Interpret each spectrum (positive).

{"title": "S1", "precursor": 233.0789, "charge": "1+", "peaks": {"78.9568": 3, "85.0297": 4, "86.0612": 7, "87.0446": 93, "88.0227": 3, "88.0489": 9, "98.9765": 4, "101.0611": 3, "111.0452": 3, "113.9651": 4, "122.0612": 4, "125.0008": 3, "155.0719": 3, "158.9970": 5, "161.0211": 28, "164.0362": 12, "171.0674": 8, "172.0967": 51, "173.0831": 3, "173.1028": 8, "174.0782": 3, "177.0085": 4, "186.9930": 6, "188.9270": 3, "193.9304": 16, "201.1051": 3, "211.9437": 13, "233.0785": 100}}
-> No confident match or formula. tR 38 s.

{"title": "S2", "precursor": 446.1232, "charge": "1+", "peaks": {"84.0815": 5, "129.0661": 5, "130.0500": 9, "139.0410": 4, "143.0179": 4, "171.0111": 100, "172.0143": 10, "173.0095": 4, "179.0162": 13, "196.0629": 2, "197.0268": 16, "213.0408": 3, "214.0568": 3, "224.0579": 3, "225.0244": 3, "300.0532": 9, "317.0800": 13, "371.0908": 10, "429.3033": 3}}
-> Ion C17H24N3O9S+, likely [M+H]+ of C17H23N3O9S; structure open. Likely class: Carboxylic acids and derivatives. Estimated probability 0.99. tR 94 s.
Assigned peaks: 371.0908 C15H19N2O7S+ (C2H5NO2 lost) | 317.0800 C12H17N2O6S+ (C5H7NO3 lost) | 300.0532 C12H14NO6S+ (C5H10N2O3 lost) | 197.0268 C9H9O3S+ | 179.0162 C9H7O2S+ | 171.0111 C7H7O3S+ | 130.0500 C5H8NO3+ | 129.0661 C5H9N2O2+ | 84.0815 C5H10N+
Ranked candidates for C17H23N3O9S [M+H]+: 0.07 COc1cc(O)cc(SCC(NC(=O)CCC(N)C(=O)O)C(=O)NCC(=O)O)c1O | 0.04 Cc1c(O)cc(O)c(O)c1SCC(NC(=O)CCC(N)C(=O)O)C(=O)NCC(=O)O (in silico) | 0.04 Cc1cc(O)c(O)c(O)c1SCC(NC(=O)CCC(N)C(=O)O)C(=O)NCC(=O)O (in silico) | 0.03 Cc1c(SCC(NC(=O)CCC(N)C(=O)O)C(=O)NCC(=O)O)cc(O)c(O)c1O (in silico) | 0.82 something else

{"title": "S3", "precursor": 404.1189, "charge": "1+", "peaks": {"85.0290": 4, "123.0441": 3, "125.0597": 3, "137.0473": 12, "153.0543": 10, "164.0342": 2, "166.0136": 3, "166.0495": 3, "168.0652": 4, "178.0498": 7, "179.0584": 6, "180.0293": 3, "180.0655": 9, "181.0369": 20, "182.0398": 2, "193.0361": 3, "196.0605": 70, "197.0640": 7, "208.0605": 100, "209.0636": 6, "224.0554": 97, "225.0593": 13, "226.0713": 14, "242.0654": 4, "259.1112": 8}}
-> Ion C16H22NO11+, likely [M+H]+ of C16H21NO11; structure open. Likely class: Organooxygen compounds. Estimated probability 0.94. tR 95 s.
Assigned peaks: 226.0713 C10H12NO5+ (C6H10O6 lost) | 224.0554 C10H10NO5+ (C6H12O6 lost) | 208.0605 C10H10NO4+ (C6H12O7 lost) | 196.0605 C9H10NO4+ | 181.0369 C8H7NO4+• | 180.0655 C9H10NO3+ | 178.0498 C9H8NO3+ | 153.0543 C8H9O3+ | 137.0473 C7H7NO2+•
Ranked candidates for C16H21NO11 [M+H]+: 0.46 COc1ccc2c(c1OC)OC(OC1OC(CO)C(O)C(O)C1O)C(=O)N2O | 0.03 COc1cc2c(cc1OC)N(O)C(=O)C(OC1OC(CO)C(O)C(O)C1O)O2 (in silico) | 0.51 something else

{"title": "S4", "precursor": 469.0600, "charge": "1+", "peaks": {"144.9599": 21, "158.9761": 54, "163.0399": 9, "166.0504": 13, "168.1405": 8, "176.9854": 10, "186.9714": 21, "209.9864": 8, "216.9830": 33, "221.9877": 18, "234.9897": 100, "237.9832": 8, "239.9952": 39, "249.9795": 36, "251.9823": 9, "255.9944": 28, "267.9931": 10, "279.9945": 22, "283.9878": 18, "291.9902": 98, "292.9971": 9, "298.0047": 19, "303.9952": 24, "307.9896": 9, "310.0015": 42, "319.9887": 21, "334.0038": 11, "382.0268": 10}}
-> No annotation. tR 98 s.

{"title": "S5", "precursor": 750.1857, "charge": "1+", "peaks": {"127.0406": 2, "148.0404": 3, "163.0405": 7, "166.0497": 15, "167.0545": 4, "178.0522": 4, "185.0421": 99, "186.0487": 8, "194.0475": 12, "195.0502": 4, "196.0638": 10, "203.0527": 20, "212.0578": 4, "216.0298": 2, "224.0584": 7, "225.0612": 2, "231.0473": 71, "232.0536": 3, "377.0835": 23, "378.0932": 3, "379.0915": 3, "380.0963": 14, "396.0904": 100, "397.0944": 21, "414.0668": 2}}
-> No annotation. tR 103 s.

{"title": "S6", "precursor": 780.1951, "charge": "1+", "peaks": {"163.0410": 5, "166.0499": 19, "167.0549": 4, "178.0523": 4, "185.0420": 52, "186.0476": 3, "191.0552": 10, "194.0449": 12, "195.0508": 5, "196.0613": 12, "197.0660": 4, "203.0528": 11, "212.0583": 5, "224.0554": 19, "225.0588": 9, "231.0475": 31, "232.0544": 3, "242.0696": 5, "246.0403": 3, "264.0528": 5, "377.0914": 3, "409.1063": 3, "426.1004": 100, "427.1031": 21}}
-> Unknown. tR 110 s.

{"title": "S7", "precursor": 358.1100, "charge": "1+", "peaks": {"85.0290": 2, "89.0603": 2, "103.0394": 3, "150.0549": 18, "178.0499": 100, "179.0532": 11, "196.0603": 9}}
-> Unassigned. tR 114 s.

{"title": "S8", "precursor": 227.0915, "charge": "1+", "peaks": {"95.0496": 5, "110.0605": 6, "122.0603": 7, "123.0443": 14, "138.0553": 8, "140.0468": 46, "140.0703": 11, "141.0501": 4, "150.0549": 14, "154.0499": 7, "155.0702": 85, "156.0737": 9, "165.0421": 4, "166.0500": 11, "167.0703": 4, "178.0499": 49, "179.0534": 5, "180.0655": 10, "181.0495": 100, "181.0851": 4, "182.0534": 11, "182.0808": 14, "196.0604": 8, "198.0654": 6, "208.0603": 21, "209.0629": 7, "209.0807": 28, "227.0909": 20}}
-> Ion C11H15O5+, likely [M+H]+ of C11H14O5; structure open. Likely class: Organooxygen compounds. Estimated probability 0.92. tR 123 s.
Assigned peaks: 227.0909 C11H15O5+ (precursor) | 209.0807 C11H13O4+ (H2O lost) | 181.0495 C9H9O4+ (C2H6O lost) | 167.0703 C9H11O3+ (C2H4O2 lost) | 155.0702 C8H11O3+ (C3H4O2 lost) | 140.0468 C7H8O3+• | 123.0443 C7H7O2+ (C4H8O3 lost) | 95.0496 C6H7O+ (C5H8O4 lost)
Ranked candidates for C11H14O5 [M+H]+: 0.48 COc1cc(C(=O)CCO)cc(OC)c1O | 0.52 something else

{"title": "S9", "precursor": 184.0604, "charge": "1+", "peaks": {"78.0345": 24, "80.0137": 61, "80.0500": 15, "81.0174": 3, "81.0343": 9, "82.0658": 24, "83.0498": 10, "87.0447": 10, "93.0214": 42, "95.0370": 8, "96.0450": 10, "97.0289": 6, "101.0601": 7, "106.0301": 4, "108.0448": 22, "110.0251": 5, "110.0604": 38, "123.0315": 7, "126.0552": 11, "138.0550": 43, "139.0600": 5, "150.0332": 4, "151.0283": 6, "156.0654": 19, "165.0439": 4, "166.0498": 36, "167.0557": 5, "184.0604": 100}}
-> Ion C8H10NO4+, likely [M+H]+ of C8H9NO4; structure open. Likely class: Pyridines and derivatives. Estimated probability 0.99. tR 125 s.
Assigned peaks: 184.0604 C8H10NO4+ (precursor) | 166.0498 C8H8NO3+ (H2O lost) | 156.0654 C7H10NO3+ (CO lost) | 138.0550 C7H8NO2+ (CH2O2 lost) | 126.0552 C6H8NO2+ (C2H2O2 lost) | 123.0315 C6H5NO2+• | 110.0604 C6H8NO+ (C2H2O3 lost) | 108.0448 C6H6NO+ (C2H4O3 lost) | 101.0601 C5H9O2+ (C3HNO2 lost) | 97.0289 C5H5O2+ (C3H5NO2 lost) | 96.0450 C5H6NO+ (C3H4O3 lost) | 95.0370 C5H5NO+• | 93.0214 C5H3NO+• | 87.0447 C4H7O2+ (C4H3NO2 lost) | 83.0498 C5H7O+ (C3H3NO3 lost) | 82.0658 C5H8N+ (C3H2O4 lost) | 81.0343 C5H5O+ (C3H5NO3 lost) | 80.0500 C5H6N+ (C3H4O4 lost) | 80.0137 C4H2NO+ (C4H8O3 lost) | 78.0345 C5H4N+ (C3H6O4 lost)
Ranked candidates for C8H9NO4 [M+H]+: 0.11 3,6-dimethoxypyridine-2-carboxylic acid, COc1ccc(OC)c(C(=O)O)n1 | 0.89 something else

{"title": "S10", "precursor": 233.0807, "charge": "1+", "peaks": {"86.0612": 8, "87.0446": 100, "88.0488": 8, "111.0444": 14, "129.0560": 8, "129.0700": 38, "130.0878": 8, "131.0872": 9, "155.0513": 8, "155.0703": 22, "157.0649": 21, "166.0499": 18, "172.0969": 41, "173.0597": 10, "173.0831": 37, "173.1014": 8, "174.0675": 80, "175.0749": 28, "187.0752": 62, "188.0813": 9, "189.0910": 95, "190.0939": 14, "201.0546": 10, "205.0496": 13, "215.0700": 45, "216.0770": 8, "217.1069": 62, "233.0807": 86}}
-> Ion formula C13H13O4+; adduct and structure open. Estimated probability 0.99. tR 150 s.
Assigned peaks: 233.0807 C13H13O4+ (precursor) | 215.0700 C13H11O3+ (H2O lost) | 205.0496 C11H9O4+ (C2H4 lost) | 201.0546 C12H9O3+ (CH4O lost) | 189.0910 C12H13O2+ (CO2 lost) | 187.0752 C12H11O2+ (CH2O2 lost) | 175.0749 C11H11O2+ (C2H2O2 lost) | 174.0675 C11H10O2+• | 173.0597 C11H9O2+ (C2H4O2 lost) | 157.0649 C11H9O+ (C2H4O3 lost) | 129.0700 C10H9+ (C3H4O4 lost) | 111.0444 C6H7O2+ (C7H6O2 lost) | 87.0446 C4H7O2+ (C9H6O2 lost)

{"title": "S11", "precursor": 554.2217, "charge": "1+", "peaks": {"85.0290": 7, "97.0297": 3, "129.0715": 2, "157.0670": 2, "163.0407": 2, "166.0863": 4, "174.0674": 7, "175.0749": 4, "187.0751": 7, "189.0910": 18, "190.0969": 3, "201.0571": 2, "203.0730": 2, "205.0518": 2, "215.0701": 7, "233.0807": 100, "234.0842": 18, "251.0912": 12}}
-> Level 3: related to the [M+NH4]+ ion of Isolariciresinol 9'-O-glucoside, COc1cc(C2c3cc(O)c(OC)cc3CC(CO)C2COC2OC(CO)C(O)C(O)C2O)ccc1O, with +O -H2 (+13.9793 Da). Formula C26H32O12, [M+NH4]+. Reads as CH2 oxidized to a carbonyl. The formula is firmer than the structure. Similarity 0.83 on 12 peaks. tR 150 s.
Assigned peaks: 251.0912 C13H15O5+ | 233.0807 C13H13O4+ | 215.0701 C13H11O3+ | 189.0910 C12H13O2+ | 187.0751 C12H11O2+ | 175.0749 C11H11O2+

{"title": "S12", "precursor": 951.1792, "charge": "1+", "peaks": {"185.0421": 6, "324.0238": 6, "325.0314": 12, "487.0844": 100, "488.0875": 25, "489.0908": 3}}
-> Ion formula C42H40NaO24+; adduct and structure open. Likely class: Flavonoids. Estimated probability 0.98. tR 155 s.
Assigned peaks: 325.0314 C15H10NaO7+ | 185.0421 C6H10NaO5+

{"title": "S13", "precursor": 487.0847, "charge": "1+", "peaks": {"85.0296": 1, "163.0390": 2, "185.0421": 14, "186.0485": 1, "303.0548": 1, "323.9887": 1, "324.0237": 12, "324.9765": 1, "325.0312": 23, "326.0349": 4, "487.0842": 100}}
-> Ion formula C21H20NaO12+; adduct and structure open. Likely class: Flavonoids. Estimated probability 1.00. tR 156 s.
Assigned peaks: 487.0842 C21H20NaO12+ (precursor) | 325.0312 C15H10NaO7+ (C6H10O5 lost) | 324.0237 C15H9NaO7+• | 185.0421 C6H10NaO5+ | 163.0390 C9H7O3+

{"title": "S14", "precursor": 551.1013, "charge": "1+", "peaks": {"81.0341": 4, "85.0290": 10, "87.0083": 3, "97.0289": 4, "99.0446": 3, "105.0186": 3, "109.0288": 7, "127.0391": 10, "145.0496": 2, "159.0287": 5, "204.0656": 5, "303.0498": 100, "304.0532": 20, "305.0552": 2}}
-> Ion C24H23O15+, likely [M+H]+ of C24H22O15; structure open. Likely class: Flavonoids. Estimated probability 0.97. tR 157 s.
Assigned peaks: 303.0498 C15H11O7+ | 159.0287 C6H7O5+ | 127.0391 C6H7O3+ | 109.0288 C6H5O2+ | 85.0290 C4H5O2+ | 81.0341 C5H5O+

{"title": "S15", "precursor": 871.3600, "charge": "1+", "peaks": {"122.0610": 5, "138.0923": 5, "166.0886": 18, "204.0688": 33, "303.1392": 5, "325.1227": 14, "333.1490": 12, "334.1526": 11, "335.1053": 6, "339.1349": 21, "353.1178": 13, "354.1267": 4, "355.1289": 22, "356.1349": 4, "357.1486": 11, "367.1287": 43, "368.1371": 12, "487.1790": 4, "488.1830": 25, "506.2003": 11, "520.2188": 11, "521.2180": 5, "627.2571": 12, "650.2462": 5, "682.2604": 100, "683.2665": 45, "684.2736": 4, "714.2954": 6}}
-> No annotation. tR 162 s.

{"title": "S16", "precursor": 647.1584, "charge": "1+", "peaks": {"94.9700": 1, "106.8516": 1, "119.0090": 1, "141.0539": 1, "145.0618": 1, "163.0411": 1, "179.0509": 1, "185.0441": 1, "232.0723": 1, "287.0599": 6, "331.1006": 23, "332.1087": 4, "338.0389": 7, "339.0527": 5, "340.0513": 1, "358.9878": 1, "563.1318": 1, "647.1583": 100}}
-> isorhamnetin-3-O-rutinoside, COc1cc(-c2oc3cc(O)cc(O)c3c(=O)c2OC2OC(COC3OC(C)C(O)C(O)C3O)C(O)C(O)C2O)ccc1O or a close isomer (C28H32O16, [M+Na]+). Likely class: Flavonoids. Estimated probability 0.96. tR 163 s.
Assigned peaks: 647.1583 C28H32NaO16+ (precursor) | 339.0527 C9H16NaO12+ | 338.0389 C16H11NaO7+• | 331.1006 C12H20NaO9+ | 185.0441 C8H9O5+
Ranked candidates for C28H32O16 [M+Na]+: 0.22 isorhamnetin-3-O-rutinoside, COc1cc(-c2oc3cc(O)cc(O)c3c(=O)c2OC2OC(COC3OC(C)C(O)C(O)C3O)C(O)C(O)C2O)ccc1O | 0.10 Isorhamnetin 3-O-neohesperidoside, COc1cc(-c2oc3cc(O)cc(O)c3c(=O)c2OC2OC(CO)C(O)C(O)C2OC2OC(C)C(O)C(O)C2O)ccc1O | 0.08 Tamarixetin 3-robinobioside, COc1ccc(-c2oc3cc(O)cc(O)c3c(=O)c2OC2OC(COC3OC(C)C(O)C(O)C3O)C(O)C(O)C2O)cc1O | 0.07 7-O-Methylrutin, COc1cc(O)c2c(=O)c(OC3OC(COC4OC(C)C(O)C(O)C4O)C(O)C(O)C3O)c(-c3ccc(O)c(O)c3)oc2c1 | 0.03 COc1cc(-c2oc3cc(O)cc(O)c3c(=O)c2OC2OC(CO)C(OC3OC(C)C(O)C(O)C3O)C(O)C2O)ccc1O | 0.50 something else

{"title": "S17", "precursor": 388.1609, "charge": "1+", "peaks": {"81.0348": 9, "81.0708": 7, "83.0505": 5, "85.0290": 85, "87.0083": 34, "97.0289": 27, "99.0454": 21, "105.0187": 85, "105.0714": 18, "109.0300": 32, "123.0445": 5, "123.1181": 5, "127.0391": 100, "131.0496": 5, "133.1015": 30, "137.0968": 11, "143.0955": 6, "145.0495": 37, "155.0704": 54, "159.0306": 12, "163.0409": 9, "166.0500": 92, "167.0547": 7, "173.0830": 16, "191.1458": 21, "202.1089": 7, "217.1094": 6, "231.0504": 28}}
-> Ion formula C17H26NO9+; adduct and structure open. Estimated probability 0.96. tR 164 s.
Assigned peaks: 231.0504 C9H11O7+ (C8H15NO2 lost) | 173.0830 C11H11NO+• | 166.0500 C8H8NO3+ | 155.0704 C8H11O3+ | 145.0495 C6H9O4+ | 137.0968 C9H13O+ | 133.1015 C10H13+ | 131.0496 C9H7O+ | 127.0391 C6H7O3+ | 123.1181 C9H15+ | 123.0445 C7H7O2+ | 105.0187 C3H5O4+ | 97.0289 C5H5O2+ | 87.0083 C3H3O3+ | 85.0290 C4H5O2+ | 81.0708 C6H9+

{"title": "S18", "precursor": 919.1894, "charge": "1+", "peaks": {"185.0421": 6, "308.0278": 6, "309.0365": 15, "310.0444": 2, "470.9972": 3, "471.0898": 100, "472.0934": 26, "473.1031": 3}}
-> Ion formula C42H40NaO22+; adduct and structure open. Likely class: Flavonoids. Estimated probability 0.98. tR 167 s.
Assigned peaks: 471.0898 C21H20NaO11+ | 309.0365 C15H10NaO6+ | 185.0421 C6H10NaO5+

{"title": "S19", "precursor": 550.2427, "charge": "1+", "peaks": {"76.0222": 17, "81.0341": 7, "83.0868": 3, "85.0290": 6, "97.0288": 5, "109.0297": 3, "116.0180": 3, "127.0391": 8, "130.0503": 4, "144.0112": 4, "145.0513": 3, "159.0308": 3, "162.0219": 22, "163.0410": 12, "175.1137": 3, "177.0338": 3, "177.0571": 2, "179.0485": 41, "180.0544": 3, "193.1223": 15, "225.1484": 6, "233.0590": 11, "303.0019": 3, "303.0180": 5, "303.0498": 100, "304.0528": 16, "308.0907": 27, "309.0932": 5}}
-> Ion C23H40N3O10S+, likely [M+H]+ of C23H39N3O10S; structure open. Likely class: Carboxylic acids and derivatives. Estimated probability 0.93. tR 167 s.
Assigned peaks: 308.0907 C10H18N3O6S+ | 303.0498 C7H15N2O9S+ | 303.0180 C11H11O8S+ | 233.0590 C8H13N2O4S+ | 225.1484 C13H21O3+ | 193.1223 C12H17O2+ | 179.0485 C5H11N2O3S+ | 162.0219 C5H8NO3S+ | 144.0112 C5H6NO2S+ | 130.0503 C5H8NO3+ | 127.0391 C6H7O3+ | 97.0288 C5H5O2+ | 85.0290 C4H5O2+ | 81.0341 C5H5O+ | 76.0222 C2H6NS+

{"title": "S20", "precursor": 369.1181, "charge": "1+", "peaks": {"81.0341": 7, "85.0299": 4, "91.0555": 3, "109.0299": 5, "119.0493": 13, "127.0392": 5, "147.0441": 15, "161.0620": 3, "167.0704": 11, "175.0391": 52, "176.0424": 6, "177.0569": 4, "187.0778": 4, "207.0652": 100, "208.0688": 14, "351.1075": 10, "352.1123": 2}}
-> Ion formula C17H21O9+; adduct and structure open. Likely class: Cinnamic acids and derivatives. Estimated probability 1.00. tR 173 s.
Assigned peaks: 351.1075 C17H19O8+ (H2O lost) | 207.0652 C11H11O4+ (C6H10O5 lost) | 175.0391 C10H7O3+ (C7H14O6 lost) | 167.0704 C9H11O3+ | 147.0441 C9H7O2+ | 127.0392 C6H7O3+ | 119.0493 C8H7O+ | 81.0341 C5H5O+

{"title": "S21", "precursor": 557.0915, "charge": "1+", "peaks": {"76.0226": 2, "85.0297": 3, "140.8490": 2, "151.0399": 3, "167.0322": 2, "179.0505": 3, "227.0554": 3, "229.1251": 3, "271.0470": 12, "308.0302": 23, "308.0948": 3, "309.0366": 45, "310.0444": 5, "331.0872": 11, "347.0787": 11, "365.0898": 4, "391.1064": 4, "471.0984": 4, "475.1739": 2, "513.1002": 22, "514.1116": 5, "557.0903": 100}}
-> Ion C24H22NaO14+, likely [M+Na]+ of C24H22O14; structure open. Likely class: Flavonoids. Estimated probability 0.94. tR 173 s.
Assigned peaks: 557.0903 C24H22NaO14+ (precursor) | 513.1002 C23H22NaO12+ (CO2 lost) | 310.0444 C15H11NaO6+• | 309.0366 C15H10NaO6+ | 308.0302 C15H9NaO6+• | 227.0554 C10H11O6+ | 167.0322 C6H8NaO4+ | 151.0399 C8H7O3+
Ranked candidates for C24H22O14 [M+Na]+: 0.49 UNII-Y21Y84KXUM, O=C(O)CC(=O)OCC1OC(Oc2c(-c3ccc(O)cc3)oc3cc(O)cc(O)c3c2=O)C(O)C(O)C1O | 0.13 O=C(O)CC(=O)OC1C(O)C(CO)OC(Oc2c(-c3ccc(O)cc3)oc3cc(O)cc(O)c3c2=O)C1O | 0.11 O=C(O)CC(=O)OC1C(CO)OC(Oc2c(-c3ccc(O)cc3)oc3cc(O)cc(O)c3c2=O)C(O)C1O | 0.27 something else

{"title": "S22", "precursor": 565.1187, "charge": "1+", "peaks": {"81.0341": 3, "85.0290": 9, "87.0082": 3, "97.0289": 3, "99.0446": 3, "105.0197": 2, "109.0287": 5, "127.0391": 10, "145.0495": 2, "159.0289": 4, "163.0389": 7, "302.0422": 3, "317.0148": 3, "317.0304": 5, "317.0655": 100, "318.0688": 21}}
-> Isorhamnetin 3-(6''-malonylglucoside), COc1cc(-c2oc3cc(O)cc(O)c3c(=O)c2OC2OC(COC(=O)CC(=O)O)C(O)C(O)C2O)ccc1O or a close isomer (C25H24O15, [M+H]+). Likely class: Flavonoids. Estimated probability 0.90. tR 178 s.
Assigned peaks: 317.0655 C16H13O7+ | 317.0304 C15H9O8+ | 163.0389 C9H7O3+ | 159.0289 C6H7O5+ | 127.0391 C6H7O3+ | 109.0287 C6H5O2+ | 85.0290 C4H5O2+
Ranked candidates for C25H24O15 [M+H]+: 0.48 Isorhamnetin 3-(6''-malonylglucoside), COc1cc(-c2oc3cc(O)cc(O)c3c(=O)c2OC2OC(COC(=O)CC(=O)O)C(O)C(O)C2O)ccc1O | 0.52 something else

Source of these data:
Organism or sample type: Zea mays
Instrument: Q-Exactive
Study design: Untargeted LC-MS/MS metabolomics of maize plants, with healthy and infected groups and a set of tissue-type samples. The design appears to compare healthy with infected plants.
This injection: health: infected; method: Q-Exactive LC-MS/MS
Dataset: 3D-Maize I
Keywords: Maize, Metabolomics, LC-MS/MS
Repository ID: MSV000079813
